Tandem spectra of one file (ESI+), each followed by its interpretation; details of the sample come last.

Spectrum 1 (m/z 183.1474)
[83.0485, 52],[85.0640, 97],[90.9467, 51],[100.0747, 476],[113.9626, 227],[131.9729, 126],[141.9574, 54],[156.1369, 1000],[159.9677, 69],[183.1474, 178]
Likely formula C10H18N2O ([M+H]+, ion C10H19N2O+). RT = 2.7 min.
Assigned peaks: 83.0485 C5H7O+; 85.0640 C5H9O+ loss of C5H10N2; 100.0747 C5H10NO+ loss of C5H9N; 156.1369 C9H18NO+ loss of HCN; 183.1474 C10H19N2O+ (precursor)

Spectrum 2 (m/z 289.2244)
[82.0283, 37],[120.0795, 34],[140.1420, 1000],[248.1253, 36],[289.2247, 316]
Bupivacaine, CCCCN1CCCCC1C(=O)Nc1c(C)cccc1C; C18H28N2O, [M+H]+. No standard was run. Likely class: Carboxylic acids and derivatives. RT = 2.7 min.
Assigned peaks: 140.1420 C9H18N+; 289.2247 C18H29N2O+ (precursor)
Possible structures for C18H28N2O [M+H]+ (probability): Bupivacaine, CCCCN1CCCCC1C(=O)Nc1c(C)cccc1C: 0.97; other: 0.03

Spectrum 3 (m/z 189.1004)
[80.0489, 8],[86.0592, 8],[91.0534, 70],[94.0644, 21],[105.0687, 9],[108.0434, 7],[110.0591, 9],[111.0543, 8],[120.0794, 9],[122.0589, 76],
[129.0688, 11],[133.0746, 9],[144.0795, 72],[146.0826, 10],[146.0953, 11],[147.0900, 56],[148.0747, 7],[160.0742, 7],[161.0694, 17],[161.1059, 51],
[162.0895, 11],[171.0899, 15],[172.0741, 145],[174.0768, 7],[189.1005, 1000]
Ion formula C11H13N2O+; adduct and structure open. RT = 2.7 min.
Assigned peaks: 80.0489 C5H6N+; 86.0592 C4H8NO+; 91.0534 C7H7+ loss of C4H6N2O; 94.0644 C6H8N+ loss of C5H5NO; 105.0687 C8H9+ loss of C3H4N2O; 108.0434 C6H6NO+ loss of C5H7N; 110.0591 C6H8NO+ loss of C5H5N; 111.0543 C5H7N2O+ loss of C6H6; 120.0794 C8H10N+ loss of C3H3NO; 122.0589 C7H8NO+ loss of C4H5N; 129.0688 C10H9+ loss of CH4N2O; 133.0746 C8H9N2+ loss of C3H4O; 144.0795 C10H10N+ loss of CH3NO; 146.0953 C10H12N+ loss of HNCO; 147.0900 C9H11N2+ loss of C2H2O; 148.0747 C9H10NO+ loss of C2H3N; 160.0742 C10H10NO+ loss of CH3N; 161.0694 C9H9N2O+ loss of C2H4; 161.1059 C10H13N2+ loss of CO; 162.0895 C10H12NO+ loss of HCN; 171.0899 C11H11N2+ loss of H2O; 172.0741 C11H10NO+ loss of NH3; 189.1005 C11H13N2O+ (precursor)

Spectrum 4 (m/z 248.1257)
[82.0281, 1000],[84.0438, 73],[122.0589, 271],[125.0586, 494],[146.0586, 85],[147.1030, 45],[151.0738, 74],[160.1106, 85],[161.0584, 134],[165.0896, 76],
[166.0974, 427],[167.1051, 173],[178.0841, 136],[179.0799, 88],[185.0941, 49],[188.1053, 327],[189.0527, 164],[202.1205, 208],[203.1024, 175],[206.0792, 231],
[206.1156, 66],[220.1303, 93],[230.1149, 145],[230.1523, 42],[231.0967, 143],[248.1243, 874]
Not annotated. RT = 2.7 min

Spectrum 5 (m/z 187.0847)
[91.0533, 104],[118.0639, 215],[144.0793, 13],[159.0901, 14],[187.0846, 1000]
Likely formula C11H10N2O ([M+H]+, ion C11H11N2O+). RT = 2.7 min.
Assigned peaks: 91.0533 C7H7+ loss of C4H4N2O; 118.0639 C8H8N+ loss of C3H3NO; 144.0793 C10H10N+ loss of HNCO; 159.0901 C10H11N2+ loss of CO; 187.0846 C11H11N2O+ (precursor)
Possible structures for C11H10N2O [M+H]+ (probability): 4-benzylidene-2-methyl-1H-imidazol-5-one, CC1=NC(=Cc2ccccc2)C(=O)N1: 0.24; other: 0.76

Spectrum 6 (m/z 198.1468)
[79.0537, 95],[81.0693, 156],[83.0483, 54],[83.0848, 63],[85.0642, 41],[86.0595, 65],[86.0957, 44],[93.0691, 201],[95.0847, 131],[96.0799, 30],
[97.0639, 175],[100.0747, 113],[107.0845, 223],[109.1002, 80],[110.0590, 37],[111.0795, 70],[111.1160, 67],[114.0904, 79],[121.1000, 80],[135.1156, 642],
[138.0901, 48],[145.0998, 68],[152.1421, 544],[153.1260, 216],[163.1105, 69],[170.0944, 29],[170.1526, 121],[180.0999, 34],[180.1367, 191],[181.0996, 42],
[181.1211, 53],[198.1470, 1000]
Ion formula C11H20NO2+; adduct and structure open. RT = 2.8 min.
Assigned peaks: 79.0537 C6H7+; 81.0693 C6H9+; 83.0483 C5H7O+; 83.0848 C6H11+; 85.0642 C5H9O+; 86.0595 C4H8NO+; 86.0957 C5H12N+; 93.0691 C7H9+; 95.0847 C7H11+; 96.0799 C6H10N+; 97.0639 C6H9O+; 100.0747 C5H10NO+ loss of C6H10O; 107.0845 C8H11+ loss of C3H9NO2; 109.1002 C8H13+ loss of C3H7NO2; 110.0590 C6H8NO+ loss of C5H12O; 111.0795 C7H11O+ loss of C4H9NO; 111.1160 C8H15+ loss of C3H5NO2; 114.0904 C6H12NO+ loss of C5H8O; 121.1000 C9H13+ loss of C2H7NO2; 135.1156 C10H15+ loss of CH5NO2; 138.0901 C8H12NO+ loss of C3H8O; 145.0998 C11H13+ loss of 2 H2O + NH3; 152.1421 C10H18N+ loss of CH2O2; 153.1260 C10H17O+ loss of CH3NO; 163.1105 C11H15O+ loss of H2O + NH3; 170.1526 C10H20NO+ loss of CO; 180.1367 C11H18NO+ loss of H2O; 181.1211 C11H17O2+ loss of NH3; 198.1470 C11H20NO2+ (precursor)

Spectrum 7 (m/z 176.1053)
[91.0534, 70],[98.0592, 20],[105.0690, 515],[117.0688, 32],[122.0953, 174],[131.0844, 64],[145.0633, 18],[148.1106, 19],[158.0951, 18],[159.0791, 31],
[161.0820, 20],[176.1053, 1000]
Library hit: C3 1 N-Acyl 2-phenylethylamine; C11H13NO; [M+H]+; C=CC(=O)NCCc1ccccc1. RT = 2.8 min.
Assigned peaks: 91.0534 C7H7+ benzyl/tropylium; 98.0592 C5H8NO+ loss of C6H6; 105.0690 C8H9+ loss of C3H5NO; 117.0688 C9H9+ loss of C2H5NO; 122.0953 C8H12N+ loss of C3H2O; 131.0844 C10H11+ loss of CH3NO; 145.0633 C10H9O+ loss of CH5N; 148.1106 C10H14N+ loss of CO; 158.0951 C11H12N+ loss of H2O; 159.0791 C11H11O+ loss of NH3; 176.1053 C11H14NO+ (precursor)

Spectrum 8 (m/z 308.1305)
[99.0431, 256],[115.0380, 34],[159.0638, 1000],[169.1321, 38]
Likely formula C12H18O8 ([M+NH4]+, ion C12H22NO8+). RT = 2.8 min.
Assigned peaks: 99.0431 C5H7O2+; 159.0638 C7H11O4+
Possible structures for C12H18O8 [M+NH4]+ (probability): 2,3-diacetyloxypropyl 2-acetyloxypropanoate, CC(=O)OCC(COC(=O)C(C)OC(C)=O)OC(C)=O: 0.11; 2-(3-acetyloxypropanoyloxy)ethyl 3-acetyloxypropanoate, CC(=O)OCCC(=O)OCCOC(=O)CCOC(C)=O: 0.08; CC(=O)OCC(COC(C)=O)OC(=O)C(C)OC(C)=O (in silico): 0.03; 5-(1,3-diacetyloxypropan-2-yloxy)-5-oxopentanoic acid, CC(=O)OCC(COC(C)=O)OC(=O)CCCC(=O)O: 0.03; other: 0.75

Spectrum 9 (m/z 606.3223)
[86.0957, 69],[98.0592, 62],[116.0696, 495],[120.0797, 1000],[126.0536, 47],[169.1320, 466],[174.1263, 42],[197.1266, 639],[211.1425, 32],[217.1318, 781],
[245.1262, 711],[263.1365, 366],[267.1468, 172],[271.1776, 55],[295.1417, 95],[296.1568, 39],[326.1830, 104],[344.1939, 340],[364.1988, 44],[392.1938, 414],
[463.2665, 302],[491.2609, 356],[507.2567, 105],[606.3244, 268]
Likely formula C33H43N5O6 ([M+H]+, ion C33H44N5O6+). Likely class: Polypeptides. RT = 2.9 min.
Assigned peaks: 86.0957 C5H12N+; 98.0592 C5H8NO+; 116.0696 C5H10NO2+; 120.0797 C8H10N+; 126.0536 C6H8NO2+; 169.1320 C9H17N2O+; 174.1263 C12H16N+; 197.1266 C10H17N2O2+; 217.1318 C13H17N2O+; 245.1262 C14H17N2O2+; 263.1365 C14H19N2O3+; 267.1468 C17H19N2O+; 271.1776 C17H23N2O+; 295.1417 C18H19N2O2+; 326.1830 C19H24N3O2+; 344.1939 C19H26N3O3+; 364.1988 C22H26N3O2+; 392.1938 C23H26N3O3+; 463.2665 C27H35N4O3+; 491.2609 C28H35N4O4+; 507.2567 C28H35N4O5+ loss of C5H9NO; 606.3244 C33H44N5O6+ (precursor)
Possible structures for C33H43N5O6 [M+H]+ (probability): CC(C)C(N)C(=O)N1CCCC1C(=O)NC(Cc1ccccc1)C(=O)NC(Cc1ccccc1)C(=O)N1CCCC1C(=O)O (in silico): 0.22; other: 0.78

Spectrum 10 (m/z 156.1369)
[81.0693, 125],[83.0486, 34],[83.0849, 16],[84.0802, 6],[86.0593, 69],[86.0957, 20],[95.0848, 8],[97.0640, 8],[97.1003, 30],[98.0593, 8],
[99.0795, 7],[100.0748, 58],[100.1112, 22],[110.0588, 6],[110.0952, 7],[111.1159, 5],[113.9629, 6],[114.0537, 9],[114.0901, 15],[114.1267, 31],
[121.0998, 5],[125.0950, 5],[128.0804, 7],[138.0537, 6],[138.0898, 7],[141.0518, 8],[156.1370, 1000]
Likely formula C9H17NO ([M+H]+, ion C9H18NO+). RT = 2.9 min.
Assigned peaks: 81.0693 C6H9+ loss of C3H9NO; 83.0486 C5H7O+ loss of C4H11N; 83.0849 C6H11+ loss of C3H7NO; 84.0802 C5H10N+ loss of C4H8O; 86.0593 C4H8NO+ loss of C5H10; 86.0957 C5H12N+ loss of C4H6O; 95.0848 C7H11+ loss of C2H7NO; 97.0640 C6H9O+ loss of C3H9N; 97.1003 C7H13+ loss of C2H5NO; 98.0593 C5H8NO+ loss of C4H10; 99.0795 C6H11O+ loss of C3H7N; 100.0748 C5H10NO+ loss of C4H8; 100.1112 C6H14N+ loss of C3H4O; 110.0952 C7H12N+ loss of C2H6O; 111.1159 C8H15+ loss of CH3NO; 114.0901 C6H12NO+ loss of C3H6; 114.1267 C7H16N+ loss of C2H2O; 121.0998 C9H13+ loss of H2O + NH3; 125.0950 C8H13O+ loss of CH5N; 156.1370 C9H18NO+ (precursor)
Possible structures for C9H17NO [M+H]+ (probability): N-pentylbut-2-enamide, CC=CC(=O)NCCCCC: 0.22; 4-methyl-N-prop-2-enylpentanamide, C=CCNC(=O)CCC(C)C: 0.04; other: 0.74

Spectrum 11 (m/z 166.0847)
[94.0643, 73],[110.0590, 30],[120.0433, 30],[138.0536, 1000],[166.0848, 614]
Ion formula C9H12NO2+; adduct and structure open. RT = 2.9 min.
Assigned peaks: 94.0643 C6H8N+ loss of C3H4O2; 138.0536 C7H8NO2+ loss of C2H4; 166.0848 C9H12NO2+ (precursor)

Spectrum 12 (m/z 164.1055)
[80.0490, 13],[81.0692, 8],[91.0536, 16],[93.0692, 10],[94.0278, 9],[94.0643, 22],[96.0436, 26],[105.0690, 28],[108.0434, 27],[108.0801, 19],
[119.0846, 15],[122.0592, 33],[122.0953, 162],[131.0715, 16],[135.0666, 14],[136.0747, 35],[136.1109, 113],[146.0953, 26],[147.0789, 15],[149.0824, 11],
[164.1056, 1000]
Likely formula C10H13NO ([M+H]+, ion C10H14NO+). RT = 2.9 min.
Assigned peaks: 80.0490 C5H6N+ loss of C5H8O; 81.0692 C6H9+ loss of C4H5NO; 91.0536 C7H7+ loss of C3H7NO; 93.0692 C7H9+ loss of C3H5NO; 94.0278 C5H4NO+ loss of C5H10; 94.0643 C6H8N+ loss of C4H6O; 96.0436 C5H6NO+ loss of C5H8; 105.0690 C8H9+ loss of C2H5NO; 108.0434 C6H6NO+ loss of C4H8; 108.0801 C7H10N+ loss of C3H4O; 119.0846 C9H11+ loss of CH3NO; 122.0592 C7H8NO+ loss of C3H6; 122.0953 C8H12N+ loss of C2H2O; 131.0715 C9H9N+•; 136.0747 C8H10NO+ loss of C2H4; 136.1109 C9H14N+ loss of CO; 146.0953 C10H12N+ loss of H2O; 147.0789 C10H11O+ loss of NH3; 164.1056 C10H14NO+ (precursor)

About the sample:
Organism: Homo sapiens
Mass spectrometer: Q Exactive
Extract: methanol-water (1:1)
Method: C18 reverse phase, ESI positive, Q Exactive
Material: tooth powder
Clinical group: no disease reported
Title: phase2 1000 teeth
